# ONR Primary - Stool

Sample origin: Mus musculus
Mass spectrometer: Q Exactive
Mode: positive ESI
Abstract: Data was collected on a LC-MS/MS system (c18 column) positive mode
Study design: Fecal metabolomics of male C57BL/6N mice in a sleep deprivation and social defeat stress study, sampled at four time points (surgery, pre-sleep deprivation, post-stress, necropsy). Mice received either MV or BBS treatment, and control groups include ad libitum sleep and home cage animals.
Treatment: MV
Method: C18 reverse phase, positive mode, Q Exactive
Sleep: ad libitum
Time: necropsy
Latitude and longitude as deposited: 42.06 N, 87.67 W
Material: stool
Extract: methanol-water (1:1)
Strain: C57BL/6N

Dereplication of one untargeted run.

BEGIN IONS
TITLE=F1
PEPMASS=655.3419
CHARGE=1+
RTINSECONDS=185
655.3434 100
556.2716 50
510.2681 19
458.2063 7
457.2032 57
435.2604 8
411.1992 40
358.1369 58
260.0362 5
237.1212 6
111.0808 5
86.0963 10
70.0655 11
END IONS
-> C31H48N6NaO8+; most likely C31H48N6O8 as [M+Na]+. No structure assigned. Likely class: Polypeptides.
Annotated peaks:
70.0655: C4H8N+
86.0963: C5H12N+
111.0808: C7H11O+
237.1212: C10H18N2NaO3+
358.1369: C16H21N3NaO5+
556.2716: C26H39N5NaO7+ (C5H9NO lost)
655.3434: precursor

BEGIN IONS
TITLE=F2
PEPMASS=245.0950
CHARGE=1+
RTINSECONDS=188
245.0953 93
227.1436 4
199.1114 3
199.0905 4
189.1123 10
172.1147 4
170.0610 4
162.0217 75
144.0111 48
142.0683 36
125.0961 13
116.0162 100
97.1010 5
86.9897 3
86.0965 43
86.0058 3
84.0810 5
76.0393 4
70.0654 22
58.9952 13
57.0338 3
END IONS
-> C10H17N2O3S+; most likely C10H16N2O3S as [M+H]+. No structure assigned. Likely class: Carboxylic acids and derivatives.
Annotated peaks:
58.9952: C2H3S+ (C8H14N2O3 lost)
70.0654: C4H8N+ (C6H9NO3S lost)
84.0810: C5H10N+ (C5H7NO3S lost)
86.0965: C5H12N+ (C5H5NO3S lost)
97.1010: C7H13+ (C3H4N2O3S lost)
116.0162: C4H6NOS+ (C6H11NO2 lost)
125.0961: C8H13O+ (C2H4N2O2S lost)
142.0683: C7H12NS+ (C3H5NO3 lost)
144.0111: C5H6NO2S+ (C5H11NO lost)
162.0217: C5H8NO3S+ (C5H9N lost)
245.0953: precursor

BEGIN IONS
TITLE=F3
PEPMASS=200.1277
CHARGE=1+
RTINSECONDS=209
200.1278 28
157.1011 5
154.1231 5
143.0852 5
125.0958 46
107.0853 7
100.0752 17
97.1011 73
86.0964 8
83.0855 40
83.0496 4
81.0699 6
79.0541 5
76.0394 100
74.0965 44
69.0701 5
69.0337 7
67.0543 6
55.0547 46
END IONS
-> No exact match. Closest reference: 3-hydroxynonanoyl glycine, CCCCCCC(O)CC(=O)NCC(=O)O ([M+H-H2O]+ 214.1438), shifted by -14.0157 (-CH2). That gives C10H18NO3+. The formula is firmer than the structure.
Annotated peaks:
55.0547: C4H7+ (C6H11NO3 lost)
67.0543: C5H7+ (C5H11NO3 lost)
69.0337: C4H5O+ (C6H13NO2 lost)
69.0701: C5H9+ (C5H9NO3 lost)
76.0394: C2H6NO2+ (C8H12O lost)
79.0541: C6H7+ (C4H11NO3 lost)
81.0699: C6H9+ (C4H9NO3 lost)
83.0496: C5H7O+ (C5H11NO2 lost)
83.0855: C6H11+ (C4H7NO3 lost)
86.0964: C5H12N+ (C5H6O3 lost)
97.1011: C7H13+ (C3H5NO3 lost)
107.0853: C8H11+ (C2H7NO3 lost)
125.0958: C8H13O+ (C2H5NO2 lost)
154.1231: C9H16NO+ (CH2O2 lost)
200.1278: precursor

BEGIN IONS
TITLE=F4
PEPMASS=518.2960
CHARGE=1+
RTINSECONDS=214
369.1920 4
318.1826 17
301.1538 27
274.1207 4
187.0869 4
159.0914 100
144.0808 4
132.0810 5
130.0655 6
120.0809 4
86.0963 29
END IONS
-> C26H40N5O6+; most likely C26H39N5O6 as [M+H]+. No structure assigned. Likely class: Polypeptides.
Annotated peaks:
86.0963: C5H12N+
120.0809: C8H10N+
130.0655: C9H8N+
132.0810: C9H10N+
144.0808: C10H10N+
159.0914: C10H11N2+
301.1538: C17H21N2O3+
318.1826: C19H26O4+•
369.1920: C20H25N4O3+ (C6H15NO3 lost)

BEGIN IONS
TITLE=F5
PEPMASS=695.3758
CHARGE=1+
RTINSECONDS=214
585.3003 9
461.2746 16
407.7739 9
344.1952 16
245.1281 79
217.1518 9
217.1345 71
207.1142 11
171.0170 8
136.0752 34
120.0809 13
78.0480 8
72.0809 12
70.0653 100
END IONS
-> C36H51N6O8+; most likely C36H50N6O8 as [M+H]+. No structure assigned. Likely class: Polypeptides.
Annotated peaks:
70.0653: C4H8N+
72.0809: C4H10N+
120.0809: C8H10N+
136.0752: C8H10NO+
245.1281: C14H17N2O2+
344.1952: C19H26N3O3+
461.2746: C24H37N4O5+
585.3003: C29H41N6O7+ (C7H10O lost)
Ranked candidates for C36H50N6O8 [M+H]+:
CC(NC(=O)C(N)Cc1ccc(O)cc1)C(=O)N1CCCC1C(=O)NC(Cc1ccccc1)C(=O)NC(C(=O)NC(C(=O)O)C(C)C)C(C)C (in silico) 23%
none of these 77%

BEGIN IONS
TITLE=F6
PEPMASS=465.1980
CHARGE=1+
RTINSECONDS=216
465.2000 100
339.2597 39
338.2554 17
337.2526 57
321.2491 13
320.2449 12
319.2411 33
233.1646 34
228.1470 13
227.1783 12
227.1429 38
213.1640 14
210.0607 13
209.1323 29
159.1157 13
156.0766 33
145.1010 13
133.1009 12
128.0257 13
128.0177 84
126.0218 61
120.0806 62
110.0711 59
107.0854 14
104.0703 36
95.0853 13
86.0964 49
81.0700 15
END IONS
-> C24H30N2NaO6+; most likely C24H30N2O6 as [M+Na]+. No structure assigned. Likely class: Cinnamic acids and derivatives. This ion alone may not settle the call.
Annotated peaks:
81.0700: C6H9+
86.0964: C5H12N+
95.0853: C7H11+
104.0703: C4H10NO2+
107.0854: C8H11+
120.0806: C8H10N+
128.0177: CH6NO6+
133.1009: C10H13+
145.1010: C11H13+
159.1157: C12H15+
209.1323: C16H17+
213.1640: C16H21+
227.1429: C16H19O+
227.1783: C17H23+
233.1646: C14H21N2O+
465.2000: precursor

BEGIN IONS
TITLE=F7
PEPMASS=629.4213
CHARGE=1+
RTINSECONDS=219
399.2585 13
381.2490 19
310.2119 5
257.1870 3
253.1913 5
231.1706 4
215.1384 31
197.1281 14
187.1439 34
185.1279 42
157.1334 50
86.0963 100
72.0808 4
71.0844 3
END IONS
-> C30H57N6O8+; most likely C30H56N6O8 as [M+H]+. No structure assigned.
Annotated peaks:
86.0963: C5H12N+
157.1334: C8H17N2O+
185.1279: C9H17N2O2+
187.1439: C9H19N2O2+
197.1281: C10H17N2O2+
215.1384: C10H19N2O3+
231.1706: C11H23N2O3+
253.1913: C14H25N2O2+
310.2119: C16H28N3O3+
399.2585: C19H35N4O5+

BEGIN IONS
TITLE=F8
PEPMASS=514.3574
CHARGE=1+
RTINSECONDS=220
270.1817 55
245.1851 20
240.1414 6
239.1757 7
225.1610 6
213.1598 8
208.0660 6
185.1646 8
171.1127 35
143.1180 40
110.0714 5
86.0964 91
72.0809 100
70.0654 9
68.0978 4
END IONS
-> Ion formula C25H48N5O6+; adduct and structure open. Likely class: Carboxylic acids and derivatives.
Annotated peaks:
70.0654: C4H8N+
72.0809: C4H10N+
86.0964: C5H12N+
110.0714: C5H8N3+
143.1180: C7H15N2O+
171.1127: C8H15N2O2+
185.1646: C10H21N2O+
213.1598: C11H21N2O2+
239.1757: C13H23N2O2+
245.1851: C12H25N2O3+

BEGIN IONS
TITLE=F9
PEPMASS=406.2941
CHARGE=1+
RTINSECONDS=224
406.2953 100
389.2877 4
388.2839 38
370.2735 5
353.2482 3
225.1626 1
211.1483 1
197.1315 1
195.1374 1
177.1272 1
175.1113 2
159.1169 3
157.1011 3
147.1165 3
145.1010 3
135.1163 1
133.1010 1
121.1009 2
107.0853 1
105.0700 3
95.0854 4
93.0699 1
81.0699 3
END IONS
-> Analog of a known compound (COC(=O)CCC(C)C1CCC2C3CC(=O)C4CC(O)CCC4(C)C3CCC12C); mass difference +0.9952, +N -CH. Formula C24H39NO4, [M+H]+. Treat the relationship as a lead only.
Annotated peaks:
81.0699: C6H9+
93.0699: C7H9+
95.0854: C7H11+
105.0700: C8H9+
107.0853: C8H11+
121.1009: C9H13+
133.1010: C10H13+
135.1163: C10H15+
145.1010: C11H13+
147.1165: C11H15+
157.1011: C12H13+
159.1169: C12H15+
175.1113: C12H15O+
177.1272: C12H17O+
370.2735: C24H36NO2+ (2 H2O lost)
388.2839: C24H38NO3+ (H2O lost)
406.2953: precursor

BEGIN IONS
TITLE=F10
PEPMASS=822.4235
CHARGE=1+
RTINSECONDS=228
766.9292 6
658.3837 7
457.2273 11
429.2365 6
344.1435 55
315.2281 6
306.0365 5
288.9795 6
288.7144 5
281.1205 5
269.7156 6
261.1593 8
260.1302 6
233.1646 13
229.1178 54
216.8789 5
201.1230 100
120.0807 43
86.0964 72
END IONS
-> C38H60N7O13+; most likely C38H59N7O13 as [M+H]+. No structure assigned. Likely class: Polypeptides.
Annotated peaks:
86.0964: C5H12N+
120.0807: C8H10N+
201.1230: C9H17N2O3+
229.1178: C10H17N2O4+
233.1646: C14H21N2O+
261.1593: C15H21N2O2+
281.1205: C7H17N6O6+
429.2365: C24H33N2O5+

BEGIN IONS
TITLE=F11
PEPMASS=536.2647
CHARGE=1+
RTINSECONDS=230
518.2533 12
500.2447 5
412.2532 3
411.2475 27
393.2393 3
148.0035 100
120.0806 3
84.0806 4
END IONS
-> C26H43NNaO7S+; most likely C26H43NO7S as [M+Na]+. No structure assigned. Likely class: Steroids and steroid derivatives.
Annotated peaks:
518.2533: C26H41NNaO6S+ (H2O lost)
Ranked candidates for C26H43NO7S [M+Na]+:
7-oxo-taurodeoxycholate, CC(CCC(=O)NCCS(=O)(=O)O)C1CCC2C3C(=O)CC4CC(O)CCC4(C)C3CC(O)C12C 10%
none of these 90%

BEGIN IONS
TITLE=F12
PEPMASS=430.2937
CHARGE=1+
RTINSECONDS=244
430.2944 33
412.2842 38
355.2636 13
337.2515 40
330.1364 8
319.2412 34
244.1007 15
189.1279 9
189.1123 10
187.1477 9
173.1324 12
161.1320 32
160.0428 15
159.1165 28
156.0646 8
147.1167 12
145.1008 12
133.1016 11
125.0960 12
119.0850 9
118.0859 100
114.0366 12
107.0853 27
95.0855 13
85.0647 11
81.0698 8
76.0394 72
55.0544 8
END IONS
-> Ion formula C26H40NO4+; adduct and structure open. Likely class: Steroids and steroid derivatives.
Annotated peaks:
55.0544: C4H7+
76.0394: C2H6NO2+
81.0698: C6H9+
85.0647: C5H9O+
95.0855: C7H11+
107.0853: C8H11+
118.0859: C5H12NO2+
119.0850: C9H11+
125.0960: C8H13O+
133.1016: C10H13+
145.1008: C11H13+
147.1167: C11H15+
156.0646: C7H10NO3+
159.1165: C12H15+
161.1320: C12H17+
173.1324: C13H17+
187.1477: C14H19+
189.1123: C9H17O4+
189.1279: C13H17O+
319.2412: C24H31+ (C2H9NO4 lost)
337.2515: C24H33O+ (C2H7NO3 lost)
355.2636: C24H35O2+ (C2H5NO2 lost)
412.2842: C26H38NO3+ (H2O lost)
430.2944: precursor

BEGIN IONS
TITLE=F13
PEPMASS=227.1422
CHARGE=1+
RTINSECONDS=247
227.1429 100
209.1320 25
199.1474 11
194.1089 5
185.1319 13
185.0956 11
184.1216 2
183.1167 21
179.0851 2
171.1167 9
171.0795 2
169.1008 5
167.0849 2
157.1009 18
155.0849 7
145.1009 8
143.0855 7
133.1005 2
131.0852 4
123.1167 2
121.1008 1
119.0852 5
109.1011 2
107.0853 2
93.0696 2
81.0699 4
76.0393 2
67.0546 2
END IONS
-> Ion formula C16H19O+; adduct and structure open.
Annotated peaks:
67.0546: C5H7+ (C11H12O lost)
81.0699: C6H9+ (C10H10O lost)
93.0696: C7H9+ (C9H10O lost)
107.0853: C8H11+ (C8H8O lost)
109.1011: C8H13+ (C8H6O lost)
119.0852: C9H11+ (C7H8O lost)
121.1008: C9H13+ (C7H6O lost)
123.1167: C9H15+ (C7H4O lost)
131.0852: C10H11+ (C6H8O lost)
133.1005: C10H13+ (C6H6O lost)
143.0855: C11H11+ (C5H8O lost)
145.1009: C11H13+ (C5H6O lost)
155.0849: C12H11+ (C4H8O lost)
157.1009: C12H13+ (C4H6O lost)
167.0849: C13H11+ (C3H8O lost)
169.1008: C13H13+ (C3H6O lost)
171.0795: C12H11O+ (C4H8 lost)
171.1167: C13H15+ (C3H4O lost)
179.0851: C14H11+ (C2H8O lost)
183.1167: C14H15+ (C2H4O lost)
185.0956: C13H13O+ (C3H6 lost)
185.1319: C14H17+ (C2H2O lost)
194.1089: C15H14+•
199.1474: C15H19+ (CO lost)
209.1320: C16H17+ (H2O lost)
227.1429: precursor

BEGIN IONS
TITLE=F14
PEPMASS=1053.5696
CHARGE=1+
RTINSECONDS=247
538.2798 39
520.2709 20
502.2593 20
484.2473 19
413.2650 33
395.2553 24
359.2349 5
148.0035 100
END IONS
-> Ion formula C52H90N2NaO14S2+; adduct and structure open. Likely class: Steroids and steroid derivatives.
Ranked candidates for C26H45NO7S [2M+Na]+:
Taurocholic acid, CC(CCC(=O)NCCS(=O)(=O)O)C1CCC2C3C(O)CC4CC(O)CCC4(C)C3CC(O)C12C 30%
taurohyocholic acid, CC(CCC(=O)NCCS(=O)(=O)O)C1CCC2C3C(O)C(O)C4CC(O)CCC4(C)C3CCC12C 10%
CC(CCC(=O)NCCS(=O)(=O)O)C1CCC2C3(O)CCC4CC(O)CCC4(C)C3CC(O)C12C 4%
none of these 56%

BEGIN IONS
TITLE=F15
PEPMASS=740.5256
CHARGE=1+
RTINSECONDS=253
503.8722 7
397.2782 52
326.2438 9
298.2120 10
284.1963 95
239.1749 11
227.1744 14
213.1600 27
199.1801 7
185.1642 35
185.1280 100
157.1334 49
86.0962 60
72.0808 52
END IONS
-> C37H70N7O8+; most likely C37H69N7O8 as [M+H]+. No structure assigned. Likely class: Carboxylic acids and derivatives.
Annotated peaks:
72.0808: C4H10N+
86.0962: C5H12N+
157.1334: C8H17N2O+
185.1280: C9H17N2O2+
185.1642: C10H21N2O+
199.1801: C11H23N2O+
213.1600: C11H21N2O2+
227.1744: C12H23N2O2+
239.1749: C13H23N2O2+
284.1963: C14H26N3O3+
298.2120: C15H28N3O3+
326.2438: C17H32N3O3+
397.2782: C19H41O8+

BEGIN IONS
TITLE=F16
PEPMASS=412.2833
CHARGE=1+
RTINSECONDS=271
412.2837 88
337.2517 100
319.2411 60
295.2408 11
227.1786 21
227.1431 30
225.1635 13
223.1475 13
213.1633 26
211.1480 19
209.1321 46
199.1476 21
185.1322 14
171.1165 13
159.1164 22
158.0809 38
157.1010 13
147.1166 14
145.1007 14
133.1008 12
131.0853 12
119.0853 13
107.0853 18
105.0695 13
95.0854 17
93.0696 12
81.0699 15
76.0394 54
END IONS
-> Ion formula C26H38NO3+; adduct and structure open. Likely class: Steroids and steroid derivatives.
Annotated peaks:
76.0394: C2H6NO2+
81.0699: C6H9+
93.0696: C7H9+
95.0854: C7H11+
105.0695: C8H9+
107.0853: C8H11+
119.0853: C9H11+
131.0853: C10H11+
133.1008: C10H13+
145.1007: C11H13+
147.1166: C11H15+
157.1010: C12H13+
158.0809: C7H12NO3+
159.1164: C12H15+
171.1165: C13H15+
185.1322: C14H17+
199.1476: C15H19+
209.1321: C16H17+
211.1480: C16H19+
213.1633: C16H21+ (C10H17NO3 lost)
223.1475: C17H19+ (C9H19NO3 lost)
225.1635: C17H21+ (C9H17NO3 lost)
227.1431: C16H19O+ (C10H19NO2 lost)
227.1786: C17H23+ (C9H15NO3 lost)
295.2408: C22H31+ (C4H7NO3 lost)
319.2411: C24H31+ (C2H7NO3 lost)
337.2517: C24H33O+ (C2H5NO2 lost)
412.2837: precursor

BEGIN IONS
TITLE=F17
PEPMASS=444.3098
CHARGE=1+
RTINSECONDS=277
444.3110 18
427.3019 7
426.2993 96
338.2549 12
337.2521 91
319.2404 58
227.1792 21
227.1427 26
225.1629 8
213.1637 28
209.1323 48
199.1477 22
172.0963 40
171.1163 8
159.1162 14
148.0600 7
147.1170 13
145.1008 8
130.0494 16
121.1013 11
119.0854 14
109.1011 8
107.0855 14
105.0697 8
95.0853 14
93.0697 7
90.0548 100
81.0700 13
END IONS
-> Neutral formula C27H45NO6 ([M+H-2H2O]+); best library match Ala-CA, SMILES CC(NC(=O)CCC(C)C1CCC2C3C(O)CC4CC(O)CCC4(C)C3CC(O)C12C)C(=O)O. Could also be Ala-aMCA (CC(NC(=O)CCC(C)C1CCC2C3C(O)C(O)C4CC(O)CCC4(C)C3CCC12C)C(=O)O).
Annotated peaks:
90.0548: C3H8NO2+
93.0697: C7H9+
95.0853: C7H11+
105.0697: C8H9+
107.0855: C8H11+
109.1011: C8H13+
119.0854: C9H11+
121.1013: C9H13+
145.1008: C11H13+
147.1170: C11H15+
159.1162: C12H15+
171.1163: C13H15+
172.0963: C8H14NO3+
199.1477: C15H19+
209.1323: C16H17+
213.1637: C16H21+
225.1629: C17H21+
227.1427: C16H19O+
227.1792: C17H23+
319.2404: C24H31+ (C3H11NO4 lost)
337.2521: C24H33O+ (C3H9NO3 lost)
426.2993: C27H40NO3+ (H2O lost)
444.3110: precursor

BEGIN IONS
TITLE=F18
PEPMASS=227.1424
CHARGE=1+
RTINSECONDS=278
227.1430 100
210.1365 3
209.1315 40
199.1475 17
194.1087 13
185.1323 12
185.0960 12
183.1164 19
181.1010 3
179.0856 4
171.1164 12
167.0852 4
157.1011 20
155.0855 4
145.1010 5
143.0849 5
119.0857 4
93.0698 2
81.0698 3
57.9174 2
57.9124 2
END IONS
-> Ion formula C16H19O+; adduct and structure open.
Annotated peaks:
81.0698: C6H9+ (C10H10O lost)
93.0698: C7H9+ (C9H10O lost)
119.0857: C9H11+ (C7H8O lost)
143.0849: C11H11+ (C5H8O lost)
145.1010: C11H13+ (C5H6O lost)
155.0855: C12H11+ (C4H8O lost)
157.1011: C12H13+ (C4H6O lost)
167.0852: C13H11+ (C3H8O lost)
171.1164: C13H15+ (C3H4O lost)
179.0856: C14H11+ (C2H8O lost)
181.1010: C14H13+ (C2H6O lost)
183.1164: C14H15+ (C2H4O lost)
185.0960: C13H13O+ (C3H6 lost)
185.1323: C14H17+ (C2H2O lost)
194.1087: C15H14+•
199.1475: C15H19+ (CO lost)
209.1315: C16H17+ (H2O lost)
227.1430: precursor

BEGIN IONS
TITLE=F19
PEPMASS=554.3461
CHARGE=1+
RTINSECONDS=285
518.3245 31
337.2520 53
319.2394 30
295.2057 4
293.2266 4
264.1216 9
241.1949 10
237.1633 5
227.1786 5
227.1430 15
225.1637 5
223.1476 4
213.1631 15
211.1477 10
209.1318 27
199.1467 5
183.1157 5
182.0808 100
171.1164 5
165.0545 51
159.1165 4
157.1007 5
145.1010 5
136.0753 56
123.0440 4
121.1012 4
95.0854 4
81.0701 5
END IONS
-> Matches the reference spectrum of Tyr-CA. Formula C33H49NO7, ion [M+H-H2O]+, structure CC(CCC(=O)NC(Cc1ccc(O)cc1)C(=O)O)C1CCC2C3C(O)CC4CC(O)CCC4(C)C3CC(O)C12C.
Annotated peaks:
81.0701: C6H9+
95.0854: C7H11+
121.1012: C9H13+
136.0753: C8H10NO+ tyrosine immonium
145.1010: C11H13+
157.1007: C12H13+
159.1165: C12H15+
165.0545: C9H9O3+ from *C(Cc1ccc(O)cc1)C(=O)O
182.0808: C9H12NO3+ from *NC(Cc1ccc(O)cc1)C(=O)O
199.1467: C15H19+
209.1318: C16H17+
211.1477: C16H19+
213.1631: C16H21+
223.1476: C17H19+
225.1637: C17H21+
227.1430: C16H19O+
227.1786: C17H23+
237.1633: C18H21+
241.1949: C18H25+
264.1216: C14H18NO4+ from *C(C)CCC(=O)NC(Cc1ccc(O)cc1)C(=O)O
293.2266: C22H29+
295.2057: C21H27O+
337.2520: C24H33O+
518.3245: C33H44NO4+ (2 H2O lost)

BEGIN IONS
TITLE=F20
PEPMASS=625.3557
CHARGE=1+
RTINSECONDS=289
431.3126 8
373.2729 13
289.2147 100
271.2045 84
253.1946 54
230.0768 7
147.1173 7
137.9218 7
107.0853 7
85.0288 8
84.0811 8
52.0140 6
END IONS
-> C33H53O11+; most likely C33H52O11 as [M+H]+. No structure assigned. Likely class: Steroids and steroid derivatives.
Annotated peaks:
85.0288: C4H5O2+
107.0853: C8H11+
147.1173: C11H15+
253.1946: C19H25+
271.2045: C19H27O+
289.2147: C19H29O2+
373.2729: C24H37O3+

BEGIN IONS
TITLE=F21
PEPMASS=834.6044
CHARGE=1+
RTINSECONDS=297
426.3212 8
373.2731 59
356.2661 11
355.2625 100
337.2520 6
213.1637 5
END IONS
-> Ion formula C48H84NO10+; adduct and structure open.
Annotated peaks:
213.1637: C16H21+
337.2520: C24H33O+
355.2625: C24H35O2+
373.2731: C24H37O3+
426.3212: C24H44NO5+

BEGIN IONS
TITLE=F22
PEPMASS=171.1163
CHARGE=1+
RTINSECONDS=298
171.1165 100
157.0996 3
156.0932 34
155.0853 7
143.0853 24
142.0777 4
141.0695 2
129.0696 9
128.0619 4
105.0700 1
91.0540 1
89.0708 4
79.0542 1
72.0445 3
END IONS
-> Ion formula C13H15+; adduct and structure open.
Annotated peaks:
128.0619: C10H8+•
129.0696: C10H9+ (C3H6 lost)
141.0695: C11H9+ (C2H6 lost)
142.0777: C11H10+•
143.0853: C11H11+ (C2H4 lost)
155.0853: C12H11+ (CH4 lost)
156.0932: C12H12+•
171.1165: precursor
